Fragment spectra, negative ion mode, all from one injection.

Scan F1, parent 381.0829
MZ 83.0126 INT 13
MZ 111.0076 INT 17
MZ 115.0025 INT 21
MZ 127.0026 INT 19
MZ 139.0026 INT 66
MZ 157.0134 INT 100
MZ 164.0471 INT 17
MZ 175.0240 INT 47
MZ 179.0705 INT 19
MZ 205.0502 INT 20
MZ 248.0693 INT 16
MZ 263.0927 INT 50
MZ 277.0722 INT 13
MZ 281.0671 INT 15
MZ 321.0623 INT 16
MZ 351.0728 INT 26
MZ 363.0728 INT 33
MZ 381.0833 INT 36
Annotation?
Ion formula C17H17O10-; adduct and structure open. RT 1.3 min. CE 30.
Peak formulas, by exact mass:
  83.0126 C4H3O2-
  111.0076 C5H3O3-
  115.0025 C4H3O4-
  127.0026 C5H3O4-
  157.0134 C6H5O5-
  175.0240 C6H7O6-
  179.0705 C10H11O3-
  205.0502 C11H9O4-
  381.0833 precursor

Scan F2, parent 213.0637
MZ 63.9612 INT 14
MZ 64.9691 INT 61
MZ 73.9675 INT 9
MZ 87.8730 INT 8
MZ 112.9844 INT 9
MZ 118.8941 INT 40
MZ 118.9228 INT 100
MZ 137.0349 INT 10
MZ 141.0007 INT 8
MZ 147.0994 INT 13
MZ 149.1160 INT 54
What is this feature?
No annotation. RT 1.3 min. CE 30.

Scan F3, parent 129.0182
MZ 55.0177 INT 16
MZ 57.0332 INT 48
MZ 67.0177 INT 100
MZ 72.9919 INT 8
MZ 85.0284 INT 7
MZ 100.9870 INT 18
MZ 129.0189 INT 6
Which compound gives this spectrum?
Ion formula C5H5O4-; adduct and structure open. RT 1.3 min. CE 30.
Peak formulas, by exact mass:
  55.0177 C3H3O- (C2H2O3 lost)
  57.0332 C3H5O- (C2O3 lost)
  67.0177 C4H3O- (CH2O3 lost)
  72.9919 C2HO3- (C3H4O lost)
  85.0284 C4H5O2- (CO2 lost)
  100.9870 C3HO4- (C2H4 lost)
  129.0189 precursor

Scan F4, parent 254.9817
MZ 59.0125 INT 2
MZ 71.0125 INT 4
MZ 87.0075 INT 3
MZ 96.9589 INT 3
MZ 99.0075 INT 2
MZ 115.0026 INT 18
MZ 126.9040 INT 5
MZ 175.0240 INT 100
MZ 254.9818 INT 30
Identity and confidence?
Likely formula C6H8O9S ([M-H]-, ion C6H7O9S-). RT 1.3 min. CE 30.
Peak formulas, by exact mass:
  71.0125 C3H3O2-
  115.0026 C4H3O4-
  175.0240 C6H7O6- (SO3 lost)
  254.9818 precursor
Structure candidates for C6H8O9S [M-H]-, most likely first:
  ascorbic acid 2-sulfate, O=C1OC(C(O)CO)C(O)=C1OS(=O)(=O)O: 26%
  Ascorbic acid 3-sulfate, O=C1OC(C(O)CO)C(OS(=O)(=O)O)=C1O: 8%
  something else: 66%

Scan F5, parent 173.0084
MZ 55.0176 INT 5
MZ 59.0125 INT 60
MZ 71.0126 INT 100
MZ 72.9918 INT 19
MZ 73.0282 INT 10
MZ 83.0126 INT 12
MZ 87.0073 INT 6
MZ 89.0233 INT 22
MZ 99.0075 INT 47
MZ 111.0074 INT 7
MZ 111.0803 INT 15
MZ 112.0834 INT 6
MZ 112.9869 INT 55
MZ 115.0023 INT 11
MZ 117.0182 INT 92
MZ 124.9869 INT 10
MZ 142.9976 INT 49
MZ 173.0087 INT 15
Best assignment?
Level 3: C6H6O6 | [M-H]- | Dehydroascorbic acid or isomer | O=C1OC(C(O)CO)C(=O)C1=O. RT 1.4 min. CE 30.
Peak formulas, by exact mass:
  55.0176 C3H3O-
  59.0125 C2H3O2-
  71.0126 C3H3O2-
  72.9918 C2HO3-
  73.0282 C3H5O2- (C3O4 lost)
  83.0126 C4H3O2- (C2H2O4 lost)
  87.0073 C3H3O3- (C3H2O3 lost)
  99.0075 C4H3O3- (C2H2O3 lost)
  111.0074 C5H3O3- (CH2O3 lost)
  112.9869 C4HO4- (C2H4O2 lost)
  115.0023 C4H3O4- (C2H2O2 lost)
  142.9976 C5H3O5- (CH2O lost)
  173.0087 precursor

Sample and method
Sample origin: Arabidopsis thaliana
MS platform: Thermo Q Exactive HF hybrid Orbitrap
Preparation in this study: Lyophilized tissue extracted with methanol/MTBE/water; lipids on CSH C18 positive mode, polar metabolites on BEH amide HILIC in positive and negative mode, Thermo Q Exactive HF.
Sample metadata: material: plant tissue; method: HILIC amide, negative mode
Study: Arabidopsis Nit1 knockout metabolomics
Accession: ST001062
